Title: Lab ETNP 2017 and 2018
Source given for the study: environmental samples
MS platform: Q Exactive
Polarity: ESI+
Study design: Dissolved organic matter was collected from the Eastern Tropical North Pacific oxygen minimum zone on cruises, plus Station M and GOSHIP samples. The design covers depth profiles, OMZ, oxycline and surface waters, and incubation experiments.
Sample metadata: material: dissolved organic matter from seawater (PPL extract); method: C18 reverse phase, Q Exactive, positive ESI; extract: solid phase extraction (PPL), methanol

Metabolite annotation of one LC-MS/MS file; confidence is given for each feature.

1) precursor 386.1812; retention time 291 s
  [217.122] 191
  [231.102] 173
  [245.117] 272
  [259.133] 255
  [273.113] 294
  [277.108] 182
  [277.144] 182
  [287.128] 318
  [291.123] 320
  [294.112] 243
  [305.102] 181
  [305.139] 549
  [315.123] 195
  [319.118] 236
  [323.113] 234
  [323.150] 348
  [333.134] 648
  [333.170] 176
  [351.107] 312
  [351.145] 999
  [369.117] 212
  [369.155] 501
C18H28NO8+; most likely C18H24O8 as [M+NH4]+. No structure assigned.
Assigned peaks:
217.122: C14H17O2+
245.117: C15H17O3+
259.133: C16H19O3+
273.113: C16H17O4+
277.108: C15H17O5+
277.144: C16H21O4+
287.128: C17H19O4+
291.123: C16H19O5+
305.102: C16H17O6+
305.139: C17H21O5+
315.123: C18H19O5+
319.118: C17H19O6+
323.113: C16H19O7+
323.150: C17H23O6+
333.134: C18H21O6+
351.145: C18H23O7+
369.155: C18H25O8+

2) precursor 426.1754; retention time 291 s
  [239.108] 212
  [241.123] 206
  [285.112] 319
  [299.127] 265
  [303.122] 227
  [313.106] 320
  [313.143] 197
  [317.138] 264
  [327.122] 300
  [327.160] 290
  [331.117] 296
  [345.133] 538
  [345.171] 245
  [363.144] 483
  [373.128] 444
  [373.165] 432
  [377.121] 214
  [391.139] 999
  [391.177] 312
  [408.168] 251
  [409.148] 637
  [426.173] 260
C20H28NO9+; most likely C20H24O9 as [M+NH4]+. No structure assigned.
Assigned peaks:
241.123: C16H17O2+
285.112: C17H17O4+
299.127: C18H19O4+
303.122: C17H19O5+
313.106: C18H17O5+
313.143: C19H21O4+
317.138: C18H21O5+
327.122: C19H19O5+
331.117: C18H19O6+
345.133: C19H21O6+
363.144: C19H23O7+
373.128: C20H21O7+
377.121: C19H21O8+
391.139: C20H23O8+
409.148: C20H25O9+
426.173: precursor

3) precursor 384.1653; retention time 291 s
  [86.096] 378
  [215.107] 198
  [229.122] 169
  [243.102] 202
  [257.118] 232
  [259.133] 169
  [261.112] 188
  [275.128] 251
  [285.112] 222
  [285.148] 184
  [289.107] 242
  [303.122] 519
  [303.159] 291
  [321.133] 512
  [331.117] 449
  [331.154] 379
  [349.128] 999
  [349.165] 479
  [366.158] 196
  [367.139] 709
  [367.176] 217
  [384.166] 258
Ion formula C18H26NO8+; adduct and structure open.
Assigned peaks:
215.107: C14H15O2+
229.122: C15H17O2+
243.102: C15H15O3+
257.118: C16H17O3+
259.133: C16H19O3+
261.112: C15H17O4+
275.128: C16H19O4+
285.112: C17H17O4+
289.107: C16H17O5+
303.122: C17H19O5+
321.133: C17H21O6+
331.117: C18H19O6+
349.128: C18H21O7+
367.139: C18H23O8+
384.166: precursor

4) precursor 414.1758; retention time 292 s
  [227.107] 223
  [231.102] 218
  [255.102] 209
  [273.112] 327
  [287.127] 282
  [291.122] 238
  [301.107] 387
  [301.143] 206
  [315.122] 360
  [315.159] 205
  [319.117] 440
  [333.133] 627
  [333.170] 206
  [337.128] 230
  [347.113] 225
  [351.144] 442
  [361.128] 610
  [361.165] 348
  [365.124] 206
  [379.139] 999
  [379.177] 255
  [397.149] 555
C19H28NO9+; most likely C19H24O9 as [M+NH4]+. No structure assigned.
Assigned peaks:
227.107: C15H15O2+
231.102: C14H15O3+
255.102: C16H15O3+
273.112: C16H17O4+
287.127: C17H19O4+
291.122: C16H19O5+
301.107: C17H17O5+
301.143: C18H21O4+
315.122: C18H19O5+
319.117: C17H19O6+
333.133: C18H21O6+
337.128: C17H21O7+
347.113: C18H19O7+
351.144: C18H23O7+
361.128: C19H21O7+
365.124: C18H21O8+
379.139: C19H23O8+
397.149: C19H25O9+

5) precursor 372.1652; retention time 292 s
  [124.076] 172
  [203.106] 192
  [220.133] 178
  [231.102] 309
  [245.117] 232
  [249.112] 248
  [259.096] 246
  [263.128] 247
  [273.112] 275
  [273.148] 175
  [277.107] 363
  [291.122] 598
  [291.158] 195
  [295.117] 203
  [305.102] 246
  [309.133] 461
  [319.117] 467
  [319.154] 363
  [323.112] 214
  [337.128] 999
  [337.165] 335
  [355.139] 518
C17H26NO8+; most likely C17H22O8 as [M+NH4]+. No structure assigned.
Assigned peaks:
203.106: C13H15O2+
220.133: C13H18NO2+
231.102: C14H15O3+
245.117: C15H17O3+
249.112: C14H17O4+
259.096: C15H15O4+
263.128: C15H19O4+
273.112: C16H17O4+
277.107: C15H17O5+
291.122: C16H19O5+
295.117: C15H19O6+
305.102: C16H17O6+
309.133: C16H21O6+
319.117: C17H19O6+
323.112: C16H19O7+
337.128: C17H21O7+
355.139: C17H23O8+

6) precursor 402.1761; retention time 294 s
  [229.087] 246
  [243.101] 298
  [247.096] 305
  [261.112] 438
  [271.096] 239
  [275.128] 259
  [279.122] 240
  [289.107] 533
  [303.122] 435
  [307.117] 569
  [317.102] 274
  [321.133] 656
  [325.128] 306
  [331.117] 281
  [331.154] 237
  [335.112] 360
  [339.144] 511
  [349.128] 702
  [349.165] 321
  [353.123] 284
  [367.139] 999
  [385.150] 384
C18H28NO9+; most likely C18H24O9 as [M+NH4]+. No structure assigned.
Assigned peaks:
243.101: C15H15O3+
261.112: C15H17O4+
271.096: C16H15O4+
275.128: C16H19O4+
279.122: C15H19O5+
289.107: C16H17O5+
303.122: C17H19O5+
307.117: C16H19O6+
317.102: C17H17O6+
321.133: C17H21O6+
325.128: C16H21O7+
331.117: C18H19O6+
335.112: C17H19O7+
339.144: C17H23O7+
349.128: C18H21O7+
353.123: C17H21O8+
367.139: C18H23O8+
385.150: C18H25O9+

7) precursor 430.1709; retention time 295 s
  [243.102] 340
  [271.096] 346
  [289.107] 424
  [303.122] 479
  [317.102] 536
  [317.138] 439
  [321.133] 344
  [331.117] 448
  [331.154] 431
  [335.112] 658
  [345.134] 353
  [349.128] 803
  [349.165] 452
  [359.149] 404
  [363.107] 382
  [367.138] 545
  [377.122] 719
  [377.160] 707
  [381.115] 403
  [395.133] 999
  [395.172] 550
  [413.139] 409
C19H28NO10+; most likely C19H24O10 as [M+NH4]+. No structure assigned.
Assigned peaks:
271.096: C16H15O4+
289.107: C16H17O5+
303.122: C17H19O5+
317.102: C17H17O6+
317.138: C18H21O5+
321.133: C17H21O6+
331.117: C18H19O6+
335.112: C17H19O7+
349.128: C18H21O7+
363.107: C18H19O8+
367.138: C18H23O8+
377.122: C19H21O8+
395.133: C19H23O9+

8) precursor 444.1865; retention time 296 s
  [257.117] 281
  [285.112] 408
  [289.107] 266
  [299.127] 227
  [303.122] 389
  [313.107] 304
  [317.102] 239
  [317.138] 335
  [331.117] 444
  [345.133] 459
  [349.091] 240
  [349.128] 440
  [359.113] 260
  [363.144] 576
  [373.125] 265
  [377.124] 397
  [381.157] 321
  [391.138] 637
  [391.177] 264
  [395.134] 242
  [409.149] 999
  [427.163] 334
C20H30NO10+; most likely C20H26O10 as [M+NH4]+. No structure assigned.
Assigned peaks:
285.112: C17H17O4+
299.127: C18H19O4+
303.122: C17H19O5+
313.107: C18H17O5+
317.102: C17H17O6+
317.138: C18H21O5+
331.117: C18H19O6+
345.133: C19H21O6+
349.091: C17H17O8+
349.128: C18H21O7+
359.113: C19H19O7+
363.144: C19H23O7+
377.124: C19H21O8+
391.138: C20H23O8+
395.134: C19H23O9+
409.149: C20H25O9+

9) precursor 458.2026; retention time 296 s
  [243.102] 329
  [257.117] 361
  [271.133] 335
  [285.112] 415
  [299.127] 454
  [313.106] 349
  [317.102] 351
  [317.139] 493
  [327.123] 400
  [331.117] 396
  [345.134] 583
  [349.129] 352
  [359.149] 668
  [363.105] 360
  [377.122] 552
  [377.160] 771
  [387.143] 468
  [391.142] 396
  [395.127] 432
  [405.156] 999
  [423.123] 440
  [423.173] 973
Ion formula C21H32NO10+; adduct and structure open.
Assigned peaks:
243.102: C15H15O3+
299.127: C18H19O4+
313.106: C18H17O5+
317.139: C18H21O5+
327.123: C19H19O5+
331.117: C18H19O6+
345.134: C19H21O6+
349.129: C18H21O7+
359.149: C20H23O6+
377.122: C19H21O8+
377.160: C20H25O7+
387.143: C21H23O7+
405.156: C21H25O8+

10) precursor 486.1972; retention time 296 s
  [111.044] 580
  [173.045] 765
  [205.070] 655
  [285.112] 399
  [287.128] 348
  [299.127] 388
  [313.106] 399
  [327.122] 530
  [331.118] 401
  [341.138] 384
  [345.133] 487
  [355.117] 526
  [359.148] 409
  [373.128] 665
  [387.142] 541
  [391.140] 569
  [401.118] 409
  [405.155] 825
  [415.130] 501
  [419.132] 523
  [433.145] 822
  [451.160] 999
Ion formula C22H32NO11+; adduct and structure open.
Assigned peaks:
111.044: C6H7O2+
173.045: C7H9O5+
205.070: C8H13O6+
287.128: C17H19O4+
327.122: C19H19O5+
341.138: C20H21O5+
345.133: C19H21O6+
355.117: C20H19O6+
359.148: C20H23O6+
373.128: C20H21O7+
387.142: C21H23O7+
391.140: C20H23O8+
405.155: C21H25O8+
419.132: C21H23O9+
451.160: C22H27O10+

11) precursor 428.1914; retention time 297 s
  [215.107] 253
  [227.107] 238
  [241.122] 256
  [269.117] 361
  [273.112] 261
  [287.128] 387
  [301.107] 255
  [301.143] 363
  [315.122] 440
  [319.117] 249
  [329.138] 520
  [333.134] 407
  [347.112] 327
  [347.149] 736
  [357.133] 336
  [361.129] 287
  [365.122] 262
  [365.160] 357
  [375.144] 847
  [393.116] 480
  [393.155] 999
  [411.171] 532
C20H30NO9+; most likely C20H26O9 as [M+NH4]+. No structure assigned.
Assigned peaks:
215.107: C14H15O2+
227.107: C15H15O2+
269.117: C17H17O3+
287.128: C17H19O4+
301.107: C17H17O5+
301.143: C18H21O4+
315.122: C18H19O5+
319.117: C17H19O6+
329.138: C19H21O5+
333.134: C18H21O6+
347.112: C18H19O7+
347.149: C19H23O6+
357.133: C20H21O6+
361.129: C19H21O7+
365.122: C18H21O8+
365.160: C19H25O7+
375.144: C20H23O7+
393.155: C20H25O8+

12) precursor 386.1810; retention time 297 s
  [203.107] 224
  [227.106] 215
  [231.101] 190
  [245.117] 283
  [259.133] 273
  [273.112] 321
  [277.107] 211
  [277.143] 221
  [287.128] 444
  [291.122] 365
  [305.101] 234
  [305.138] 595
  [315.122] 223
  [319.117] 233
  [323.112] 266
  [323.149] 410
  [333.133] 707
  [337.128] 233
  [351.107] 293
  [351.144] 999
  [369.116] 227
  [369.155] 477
C18H28NO8+; most likely C18H24O8 as [M+NH4]+. No structure assigned.
Assigned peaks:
203.107: C13H15O2+
227.106: C15H15O2+
245.117: C15H17O3+
259.133: C16H19O3+
273.112: C16H17O4+
277.107: C15H17O5+
277.143: C16H21O4+
287.128: C17H19O4+
291.122: C16H19O5+
305.101: C16H17O6+
305.138: C17H21O5+
315.122: C18H19O5+
319.117: C17H19O6+
323.112: C16H19O7+
323.149: C17H23O6+
333.133: C18H21O6+
337.128: C17H21O7+
351.144: C18H23O7+
369.155: C18H25O8+

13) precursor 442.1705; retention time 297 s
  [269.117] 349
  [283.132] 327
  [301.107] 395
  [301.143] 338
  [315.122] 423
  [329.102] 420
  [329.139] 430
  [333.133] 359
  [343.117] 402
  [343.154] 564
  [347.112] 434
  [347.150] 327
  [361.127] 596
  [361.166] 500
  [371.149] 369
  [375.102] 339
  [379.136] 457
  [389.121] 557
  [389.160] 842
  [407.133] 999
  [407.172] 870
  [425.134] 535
C20H28NO10+; most likely C20H24O10 as [M+NH4]+. No structure assigned.
Assigned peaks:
269.117: C17H17O3+
283.132: C18H19O3+
301.107: C17H17O5+
301.143: C18H21O4+
315.122: C18H19O5+
329.102: C18H17O6+
329.139: C19H21O5+
333.133: C18H21O6+
343.117: C19H19O6+
347.112: C18H19O7+
347.150: C19H23O6+
361.127: C19H21O7+
389.121: C20H21O8+
407.133: C20H23O9+

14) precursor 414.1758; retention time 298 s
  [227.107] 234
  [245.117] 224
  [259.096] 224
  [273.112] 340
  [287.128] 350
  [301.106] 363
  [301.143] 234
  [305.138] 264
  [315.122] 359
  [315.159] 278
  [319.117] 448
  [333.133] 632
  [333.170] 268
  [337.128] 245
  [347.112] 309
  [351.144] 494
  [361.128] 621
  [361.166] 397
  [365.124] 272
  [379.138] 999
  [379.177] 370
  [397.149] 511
C19H28NO9+; most likely C19H24O9 as [M+NH4]+. No structure assigned.
Assigned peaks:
227.107: C15H15O2+
245.117: C15H17O3+
273.112: C16H17O4+
287.128: C17H19O4+
301.106: C17H17O5+
301.143: C18H21O4+
305.138: C17H21O5+
315.122: C18H19O5+
319.117: C17H19O6+
333.133: C18H21O6+
337.128: C17H21O7+
347.112: C18H19O7+
351.144: C18H23O7+
361.128: C19H21O7+
365.124: C18H21O8+
379.138: C19H23O8+
397.149: C19H25O9+

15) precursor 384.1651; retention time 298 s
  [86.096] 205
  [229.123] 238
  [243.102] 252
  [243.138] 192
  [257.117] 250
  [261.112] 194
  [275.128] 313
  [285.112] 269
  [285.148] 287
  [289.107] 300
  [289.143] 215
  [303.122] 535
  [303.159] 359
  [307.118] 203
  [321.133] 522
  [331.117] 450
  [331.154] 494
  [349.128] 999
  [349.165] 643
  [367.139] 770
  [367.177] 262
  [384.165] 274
Ion formula C18H26NO8+; adduct and structure open.
Assigned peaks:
229.123: C15H17O2+
243.102: C15H15O3+
243.138: C16H19O2+
257.117: C16H17O3+
261.112: C15H17O4+
275.128: C16H19O4+
285.112: C17H17O4+
289.107: C16H17O5+
289.143: C17H21O4+
303.122: C17H19O5+
307.118: C16H19O6+
321.133: C17H21O6+
331.117: C18H19O6+
349.128: C18H21O7+
367.139: C18H23O8+
384.165: precursor

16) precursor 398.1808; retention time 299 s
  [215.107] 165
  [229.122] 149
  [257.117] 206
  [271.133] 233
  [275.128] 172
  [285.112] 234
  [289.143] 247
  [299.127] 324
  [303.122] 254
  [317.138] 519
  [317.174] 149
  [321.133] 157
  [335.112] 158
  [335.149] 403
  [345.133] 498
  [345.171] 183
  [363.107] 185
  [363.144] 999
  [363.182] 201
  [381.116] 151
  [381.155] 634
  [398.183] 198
C19H28NO8+; most likely C19H24O8 as [M+NH4]+. No structure assigned.
Assigned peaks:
215.107: C14H15O2+
229.122: C15H17O2+
257.117: C16H17O3+
271.133: C17H19O3+
275.128: C16H19O4+
285.112: C17H17O4+
289.143: C17H21O4+
299.127: C18H19O4+
303.122: C17H19O5+
317.138: C18H21O5+
321.133: C17H21O6+
335.112: C17H19O7+
335.149: C18H23O6+
345.133: C19H21O6+
363.144: C19H23O7+
381.155: C19H25O8+
398.183: precursor

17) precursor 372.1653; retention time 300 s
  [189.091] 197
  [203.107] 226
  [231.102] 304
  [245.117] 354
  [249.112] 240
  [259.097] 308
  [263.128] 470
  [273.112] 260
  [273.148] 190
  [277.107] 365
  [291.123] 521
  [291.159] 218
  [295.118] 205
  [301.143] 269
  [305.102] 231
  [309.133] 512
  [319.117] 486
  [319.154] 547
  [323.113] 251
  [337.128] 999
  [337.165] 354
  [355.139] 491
C17H26NO8+; most likely C17H22O8 as [M+NH4]+. No structure assigned.
Assigned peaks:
189.091: C12H13O2+
203.107: C13H15O2+
231.102: C14H15O3+
245.117: C15H17O3+
249.112: C14H17O4+
259.097: C15H15O4+
263.128: C15H19O4+
273.112: C16H17O4+
277.107: C15H17O5+
291.123: C16H19O5+
295.118: C15H19O6+
305.102: C16H17O6+
309.133: C16H21O6+
319.117: C17H19O6+
323.113: C16H19O7+
337.128: C17H21O7+
355.139: C17H23O8+

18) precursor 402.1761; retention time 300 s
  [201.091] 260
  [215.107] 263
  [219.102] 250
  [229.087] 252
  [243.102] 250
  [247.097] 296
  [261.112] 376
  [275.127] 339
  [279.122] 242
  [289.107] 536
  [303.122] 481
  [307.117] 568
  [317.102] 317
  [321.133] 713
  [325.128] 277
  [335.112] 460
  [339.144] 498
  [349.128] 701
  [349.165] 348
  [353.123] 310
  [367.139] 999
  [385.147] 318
C18H28NO9+; most likely C18H24O9 as [M+NH4]+. No structure assigned.
Assigned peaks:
201.091: C13H13O2+
215.107: C14H15O2+
219.102: C13H15O3+
243.102: C15H15O3+
261.112: C15H17O4+
275.127: C16H19O4+
279.122: C15H19O5+
289.107: C16H17O5+
303.122: C17H19O5+
307.117: C16H19O6+
317.102: C17H17O6+
321.133: C17H21O6+
325.128: C16H21O7+
335.112: C17H19O7+
339.144: C17H23O7+
349.128: C18H21O7+
353.123: C17H21O8+
367.139: C18H23O8+

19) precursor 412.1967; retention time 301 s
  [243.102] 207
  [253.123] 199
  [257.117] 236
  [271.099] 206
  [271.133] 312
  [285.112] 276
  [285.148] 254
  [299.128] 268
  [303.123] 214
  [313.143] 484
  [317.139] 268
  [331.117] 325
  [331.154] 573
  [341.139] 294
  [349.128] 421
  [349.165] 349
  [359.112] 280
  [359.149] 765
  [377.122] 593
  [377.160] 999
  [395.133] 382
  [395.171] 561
C20H30NO8+; most likely C20H26O8 as [M+NH4]+. No structure assigned.
Assigned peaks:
253.123: C17H17O2+
271.133: C17H19O3+
285.112: C17H17O4+
285.148: C18H21O3+
299.128: C18H19O4+
303.123: C17H19O5+
313.143: C19H21O4+
317.139: C18H21O5+
331.117: C18H19O6+
331.154: C19H23O5+
341.139: C20H21O5+
349.128: C18H21O7+
349.165: C19H25O6+
359.149: C20H23O6+
377.160: C20H25O7+
395.171: C20H27O8+

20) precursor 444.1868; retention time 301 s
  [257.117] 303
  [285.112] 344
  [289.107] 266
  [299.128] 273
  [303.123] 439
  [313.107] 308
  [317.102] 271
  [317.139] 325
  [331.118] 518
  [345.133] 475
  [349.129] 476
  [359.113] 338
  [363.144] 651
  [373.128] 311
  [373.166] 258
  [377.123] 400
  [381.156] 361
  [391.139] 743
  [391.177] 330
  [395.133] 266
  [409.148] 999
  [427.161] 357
C20H30NO10+; most likely C20H26O10 as [M+NH4]+. No structure assigned.
Assigned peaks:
285.112: C17H17O4+
299.128: C18H19O4+
303.123: C17H19O5+
313.107: C18H17O5+
317.102: C17H17O6+
317.139: C18H21O5+
331.118: C18H19O6+
345.133: C19H21O6+
349.129: C18H21O7+
359.113: C19H19O7+
363.144: C19H23O7+
373.128: C20H21O7+
377.123: C19H21O8+
381.156: C19H25O8+
391.139: C20H23O8+
395.133: C19H23O9+
409.148: C20H25O9+
427.161: C20H27O10+

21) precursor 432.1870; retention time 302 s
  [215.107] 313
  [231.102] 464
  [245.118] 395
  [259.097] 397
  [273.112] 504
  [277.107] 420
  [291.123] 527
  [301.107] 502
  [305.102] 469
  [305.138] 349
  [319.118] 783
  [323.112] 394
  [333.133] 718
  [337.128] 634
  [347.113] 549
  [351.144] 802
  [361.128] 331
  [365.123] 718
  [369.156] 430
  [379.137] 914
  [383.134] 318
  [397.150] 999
C19H30NO10+; most likely C19H26O10 as [M+NH4]+. No structure assigned.
Assigned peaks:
215.107: C14H15O2+
231.102: C14H15O3+
273.112: C16H17O4+
291.123: C16H19O5+
301.107: C17H17O5+
305.102: C16H17O6+
305.138: C17H21O5+
319.118: C17H19O6+
323.112: C16H19O7+
333.133: C18H21O6+
337.128: C17H21O7+
347.113: C18H19O7+
351.144: C18H23O7+
361.128: C19H21O7+
365.123: C18H21O8+
369.156: C18H25O8+
379.137: C19H23O8+
383.134: C18H23O9+
397.150: C19H25O9+

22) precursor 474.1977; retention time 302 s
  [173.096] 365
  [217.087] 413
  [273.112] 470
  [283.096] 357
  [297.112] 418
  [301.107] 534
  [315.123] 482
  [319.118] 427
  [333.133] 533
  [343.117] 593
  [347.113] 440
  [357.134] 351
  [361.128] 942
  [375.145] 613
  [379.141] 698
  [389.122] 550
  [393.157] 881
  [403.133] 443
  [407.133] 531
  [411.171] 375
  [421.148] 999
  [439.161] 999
C21H32NO11+; most likely C21H28O11 as [M+NH4]+. No structure assigned.
Assigned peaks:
173.096: C12H13O+
217.087: C13H13O3+
297.112: C18H17O4+
315.123: C18H19O5+
333.133: C18H21O6+
343.117: C19H19O6+
347.113: C18H19O7+
357.134: C20H21O6+
361.128: C19H21O7+
375.145: C20H23O7+
389.122: C20H21O8+
407.133: C20H23O9+
421.148: C21H25O9+
439.161: C21H27O10+

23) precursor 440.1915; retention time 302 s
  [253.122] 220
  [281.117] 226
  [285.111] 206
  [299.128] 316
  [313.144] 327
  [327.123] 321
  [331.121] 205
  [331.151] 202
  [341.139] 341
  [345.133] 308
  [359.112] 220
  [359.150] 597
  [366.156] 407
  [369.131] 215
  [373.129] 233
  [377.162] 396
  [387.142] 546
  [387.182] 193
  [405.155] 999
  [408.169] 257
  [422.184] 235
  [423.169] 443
Ion formula C21H30NO9+; adduct and structure open.
Assigned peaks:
281.117: C18H17O3+
299.128: C18H19O4+
313.144: C19H21O4+
327.123: C19H19O5+
341.139: C20H21O5+
345.133: C19H21O6+
359.112: C19H19O7+
359.150: C20H23O6+
366.156: C18H24NO7+
369.131: C21H21O6+
373.129: C20H21O7+
387.142: C21H23O7+
405.155: C21H25O8+

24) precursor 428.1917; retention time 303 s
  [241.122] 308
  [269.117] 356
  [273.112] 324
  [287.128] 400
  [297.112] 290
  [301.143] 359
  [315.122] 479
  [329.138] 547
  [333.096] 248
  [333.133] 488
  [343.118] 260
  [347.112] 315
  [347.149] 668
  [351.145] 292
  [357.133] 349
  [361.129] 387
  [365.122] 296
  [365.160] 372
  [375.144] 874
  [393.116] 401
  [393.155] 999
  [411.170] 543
C20H30NO9+; most likely C20H26O9 as [M+NH4]+. No structure assigned.
Assigned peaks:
269.117: C17H17O3+
287.128: C17H19O4+
297.112: C18H17O4+
301.143: C18H21O4+
315.122: C18H19O5+
329.138: C19H21O5+
333.096: C17H17O7+
333.133: C18H21O6+
343.118: C19H19O6+
347.112: C18H19O7+
347.149: C19H23O6+
351.145: C18H23O7+
357.133: C20H21O6+
361.129: C19H21O7+
365.122: C18H21O8+
365.160: C19H25O7+
375.144: C20H23O7+
393.155: C20H25O8+

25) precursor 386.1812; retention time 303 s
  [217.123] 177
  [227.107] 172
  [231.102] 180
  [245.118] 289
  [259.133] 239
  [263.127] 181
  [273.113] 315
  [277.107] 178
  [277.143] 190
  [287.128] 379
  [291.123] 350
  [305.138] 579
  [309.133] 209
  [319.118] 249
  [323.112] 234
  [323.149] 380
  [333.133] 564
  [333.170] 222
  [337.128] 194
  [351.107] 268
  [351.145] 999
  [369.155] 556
C18H28NO8+; most likely C18H24O8 as [M+NH4]+. No structure assigned.
Assigned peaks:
217.123: C14H17O2+
227.107: C15H15O2+
245.118: C15H17O3+
259.133: C16H19O3+
263.127: C15H19O4+
273.113: C16H17O4+
277.107: C15H17O5+
277.143: C16H21O4+
287.128: C17H19O4+
291.123: C16H19O5+
305.138: C17H21O5+
309.133: C16H21O6+
319.118: C17H19O6+
323.112: C16H19O7+
323.149: C17H23O6+
333.133: C18H21O6+
337.128: C17H21O7+
351.145: C18H23O7+
369.155: C18H25O8+
